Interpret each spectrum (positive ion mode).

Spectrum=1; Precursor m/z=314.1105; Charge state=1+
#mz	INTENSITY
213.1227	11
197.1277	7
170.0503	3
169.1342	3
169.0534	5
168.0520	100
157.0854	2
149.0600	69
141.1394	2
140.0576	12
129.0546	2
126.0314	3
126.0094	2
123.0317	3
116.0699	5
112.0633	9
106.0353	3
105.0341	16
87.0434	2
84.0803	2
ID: Ion C11H16N5O6+, likely [M+H]+ of C11H15N5O6; structure open. RT = 2.4 min.
Fragment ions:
- 105.0341: C7H5O+
- 116.0699: C5H10NO2+
- 168.0520: C5H6N5O2+
- 213.1227: C8H15N5O2+•
Ranked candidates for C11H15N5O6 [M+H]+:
- 0.30 CC1(O)C(O)C(CO)OC1n1c(=O)[nH]c2c(=O)[nH]c(N)nc21
- 0.13 COC1C(O)C(CO)OC1n1c(=O)[nH]c2c(=O)[nH]c(N)nc21
- 0.08 CC1(O)C(O)C(CO)OC1[N+]1([O-])C=Nc2c1nc(N)[nH]c2=O
- 0.04 CC1(N2C=NC3(O)C(=O)NC(=N)N=C23)OC(CO)C(O)C1O
- 0.45 not listed

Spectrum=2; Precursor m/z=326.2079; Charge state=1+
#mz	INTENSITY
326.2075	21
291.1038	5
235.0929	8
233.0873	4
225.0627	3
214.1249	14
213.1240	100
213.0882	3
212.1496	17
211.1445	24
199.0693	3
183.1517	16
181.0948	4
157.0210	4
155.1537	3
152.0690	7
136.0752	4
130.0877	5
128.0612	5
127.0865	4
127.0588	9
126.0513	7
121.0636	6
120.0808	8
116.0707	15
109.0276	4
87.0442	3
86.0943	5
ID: Ion C16H28N3O4+, likely [M+H]+ of C16H27N3O4; structure open. RT = 2.6 min.
Fragment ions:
- 116.0707: C5H10NO2+
- 120.0808: C8H10N+
- 211.1445: C11H19N2O2+
- 213.1240: C10H17N2O3+
- 326.2075: C16H28N3O4+ precursor
Ranked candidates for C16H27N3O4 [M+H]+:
- 0.38 Ile-Pro-Pro, CCC(C)C(N)C(=O)N1CCCC1C(=O)N1CCCC1C(=O)O
- 0.30 Leu-Pro-Pro, CC(C)CC(N)C(=O)N1CCCC1C(=O)N1CCCC1C(=O)O
- 0.32 not listed

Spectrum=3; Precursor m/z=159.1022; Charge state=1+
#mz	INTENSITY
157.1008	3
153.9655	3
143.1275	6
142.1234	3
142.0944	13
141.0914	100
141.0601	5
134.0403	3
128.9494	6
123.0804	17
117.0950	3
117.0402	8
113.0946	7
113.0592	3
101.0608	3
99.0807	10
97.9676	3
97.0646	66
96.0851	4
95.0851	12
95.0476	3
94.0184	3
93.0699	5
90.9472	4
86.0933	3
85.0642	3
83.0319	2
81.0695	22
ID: Ion C8H15O3+, likely [M+H]+ of C8H14O3; structure open. RT = 2.6 min.
Fragment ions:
- 81.0695: C6H9+ loss of C2H6O3
- 93.0699: C7H9+ loss of CH6O3
- 95.0851: C7H11+ loss of CH2O2 + H2O
- 97.0646: C6H9O+ loss of C2H6O2
- 99.0807: C6H11O+ loss of C2H4O2
- 123.0804: C8H11O+ loss of 2 H2O
- 141.0914: C8H13O2+ loss of H2O
Ranked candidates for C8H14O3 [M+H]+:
- 0.10 7-keto-n-caprylic acid, CC(=O)CCCCCC(=O)O
- 0.90 not listed

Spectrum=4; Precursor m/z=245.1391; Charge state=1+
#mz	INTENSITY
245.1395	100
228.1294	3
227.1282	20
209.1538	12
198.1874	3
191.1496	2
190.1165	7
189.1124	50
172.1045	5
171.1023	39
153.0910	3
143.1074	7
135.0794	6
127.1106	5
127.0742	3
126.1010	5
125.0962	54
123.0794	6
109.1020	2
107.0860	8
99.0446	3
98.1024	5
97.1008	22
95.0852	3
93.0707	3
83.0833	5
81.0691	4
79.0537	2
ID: The ion is C12H21O5+. RT = 2.9 min.
Fragment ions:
- 79.0537: C6H7+
- 81.0691: C6H9+
- 93.0707: C7H9+
- 95.0852: C7H11+
- 97.1008: C7H13+
- 99.0446: C5H7O2+
- 107.0860: C8H11+
- 109.1020: C8H13+
- 125.0962: C8H13O+
- 143.1074: C8H15O2+
- 153.0910: C9H13O2+ loss of C3H8O3
- 171.1023: C9H15O3+ loss of C3H6O2
- 189.1124: C9H17O4+ loss of C3H4O
- 227.1282: C12H19O4+ loss of H2O
- 245.1395: C12H21O5+ precursor

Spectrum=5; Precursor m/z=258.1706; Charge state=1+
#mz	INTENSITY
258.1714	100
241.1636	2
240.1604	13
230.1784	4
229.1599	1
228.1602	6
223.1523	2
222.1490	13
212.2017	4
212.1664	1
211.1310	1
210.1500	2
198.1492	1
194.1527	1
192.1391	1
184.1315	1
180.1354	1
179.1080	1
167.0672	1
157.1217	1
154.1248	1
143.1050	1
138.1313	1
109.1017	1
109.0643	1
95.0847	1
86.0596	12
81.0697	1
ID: The ion is C13H24NO4+. RT = 2.9 min.
Fragment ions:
- 81.0697: C6H9+
- 86.0596: C4H8NO+
- 95.0847: C7H11+
- 109.0643: C7H9O+
- 109.1017: C8H13+
- 157.1217: C9H17O2+
- 192.1391: C12H18NO+ loss of CH6O3
- 198.1492: C11H20NO2+ loss of C2H4O2
- 222.1490: C13H20NO2+ loss of 2 H2O
- 228.1602: C12H22NO3+ loss of CH2O
- 240.1604: C13H22NO3+ loss of H2O
- 258.1714: C13H24NO4+ precursor

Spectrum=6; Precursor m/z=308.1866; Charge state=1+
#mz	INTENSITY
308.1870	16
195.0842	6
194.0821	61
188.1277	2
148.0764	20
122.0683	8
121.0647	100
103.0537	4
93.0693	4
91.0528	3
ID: Ion C17H26NO4+, likely [M+H]+ of C17H25NO4; structure open. RT = 3.0 min.
Fragment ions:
- 103.0537: C8H7+
- 121.0647: C8H9O+
- 148.0764: C9H10NO+
- 194.0821: C10H12NO3+
- 308.1870: C17H26NO4+ precursor
Ranked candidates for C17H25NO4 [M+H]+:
- 0.17 CCCCCC(=O)CC(NCCc1ccc(O)cc1)C(=O)O (in silico)
- 0.83 not listed

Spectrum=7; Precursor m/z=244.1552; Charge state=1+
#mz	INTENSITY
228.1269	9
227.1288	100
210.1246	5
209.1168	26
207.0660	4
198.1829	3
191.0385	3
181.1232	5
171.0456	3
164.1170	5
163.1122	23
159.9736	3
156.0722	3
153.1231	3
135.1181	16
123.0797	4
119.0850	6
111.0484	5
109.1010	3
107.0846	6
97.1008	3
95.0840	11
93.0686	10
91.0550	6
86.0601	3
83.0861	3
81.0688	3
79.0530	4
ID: Ion C12H22NO4+, likely [M+NH4]+ of C12H18O4; structure open. RT = 3.2 min.
Fragment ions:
- 91.0550: C7H7+
- 107.0846: C8H11+
- 119.0850: C9H11+
- 163.1122: C11H15O+ loss of CH7NO3
- 181.1232: C11H17O2+ loss of CH5NO2
- 209.1168: C12H17O3+ loss of H2O + NH3
- 227.1288: C12H19O4+ loss of NH3

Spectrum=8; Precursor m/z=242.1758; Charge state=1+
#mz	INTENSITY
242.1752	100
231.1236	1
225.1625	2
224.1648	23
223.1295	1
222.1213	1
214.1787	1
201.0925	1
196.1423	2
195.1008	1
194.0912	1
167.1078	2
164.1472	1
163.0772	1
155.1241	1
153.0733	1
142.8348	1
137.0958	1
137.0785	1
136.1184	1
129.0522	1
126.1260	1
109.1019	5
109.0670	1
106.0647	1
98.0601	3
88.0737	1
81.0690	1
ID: The ion is C13H24NO3+. RT = 3.3 min.
Fragment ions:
- 81.0690: C6H9+
- 98.0601: C5H8NO+
- 106.0647: C7H8N+
- 109.1019: C8H13+
- 137.0958: C9H13O+
- 224.1648: C13H22NO2+ loss of H2O
- 242.1752: C13H24NO3+ precursor

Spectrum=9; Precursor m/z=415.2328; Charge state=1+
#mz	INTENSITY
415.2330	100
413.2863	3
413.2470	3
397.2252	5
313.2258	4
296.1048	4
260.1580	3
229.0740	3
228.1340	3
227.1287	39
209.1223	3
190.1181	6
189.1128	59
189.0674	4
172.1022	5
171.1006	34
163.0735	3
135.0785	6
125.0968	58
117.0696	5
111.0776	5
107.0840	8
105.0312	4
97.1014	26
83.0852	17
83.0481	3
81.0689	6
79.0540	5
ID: The ion is C21H35O8+. May be an in-source fragment. RT = 3.6 min.
Fragment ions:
- 79.0540: C6H7+
- 83.0852: C6H11+
- 97.1014: C7H13+
- 117.0696: C9H9+
- 125.0968: C8H13O+
- 171.1006: C9H15O3+
- 189.1128: C9H17O4+
- 227.1287: C12H19O4+
- 415.2330: C21H35O8+ precursor

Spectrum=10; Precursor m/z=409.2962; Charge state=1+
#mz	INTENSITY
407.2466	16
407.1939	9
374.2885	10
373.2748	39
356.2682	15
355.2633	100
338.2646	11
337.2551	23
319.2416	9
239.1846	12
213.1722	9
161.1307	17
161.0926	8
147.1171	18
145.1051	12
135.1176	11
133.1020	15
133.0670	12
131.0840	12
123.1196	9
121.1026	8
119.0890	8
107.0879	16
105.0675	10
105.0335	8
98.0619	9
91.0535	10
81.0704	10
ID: The ion is C24H41O5+. RT = 3.8 min.
Fragment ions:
- 81.0704: C6H9+
- 91.0535: C7H7+
- 105.0335: C7H5O+
- 133.1020: C10H13+
- 135.1176: C10H15+
- 147.1171: C11H15+
- 319.2416: C24H31+ loss of H10O5
- 355.2633: C24H35O2+ loss of 3 H2O
- 373.2748: C24H37O3+ loss of 2 H2O
Ranked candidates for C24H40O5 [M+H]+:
- 0.07 Muricholic acid, CC(CCC(=O)O)C1CCC2C3C(O)C(O)C4CC(O)CCC4(C)C3CCC12C
- 0.06 cholic acid, CC(CCC(=O)O)C1CCC2C3C(O)CC4CC(O)CCC4(C)C3CC(O)C12C
- 0.87 not listed

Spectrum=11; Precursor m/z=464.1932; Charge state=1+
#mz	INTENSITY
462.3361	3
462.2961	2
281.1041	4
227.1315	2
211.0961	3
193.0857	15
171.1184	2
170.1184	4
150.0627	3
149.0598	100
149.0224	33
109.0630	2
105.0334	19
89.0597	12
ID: Ion C23H30NO9+, likely [M+NH4]+ of C23H26O9; structure open. RT = 3.9 min.
Fragment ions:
- 89.0597: C4H9O2+
- 105.0334: C7H5O+
- 149.0224: C8H5O3+
- 149.0598: C9H9O2+
- 170.1184: C9H16NO2+
- 193.0857: C11H13O3+
Ranked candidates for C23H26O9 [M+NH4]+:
- 0.23 O=C(OCCOCCOC(=O)c1ccccc1C(=O)OCCOCCO)c1ccccc1 (in silico)
- 0.77 not listed

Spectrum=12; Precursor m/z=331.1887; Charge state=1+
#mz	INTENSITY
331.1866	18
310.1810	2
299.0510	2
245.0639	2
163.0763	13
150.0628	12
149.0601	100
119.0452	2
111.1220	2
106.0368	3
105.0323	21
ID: The ion is C18H28NaO4+. Another ion of the same compound would help confirm this. RT = 5.1 min.
Fragment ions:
- 149.0601: C9H9O2+
- 163.0763: C10H11O2+
- 331.1866: C18H28NaO4+ precursor

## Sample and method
Organism: Homo sapiens
Mass spectrometer: maXis
Sample: clinical group: rotavirus vaccine non-responder; material: stool; recent antibiotic use: <6 months; extract: ethanol extraction
Data set: CMI - UVA Fecal Metabolomics 10.11.2018
Repository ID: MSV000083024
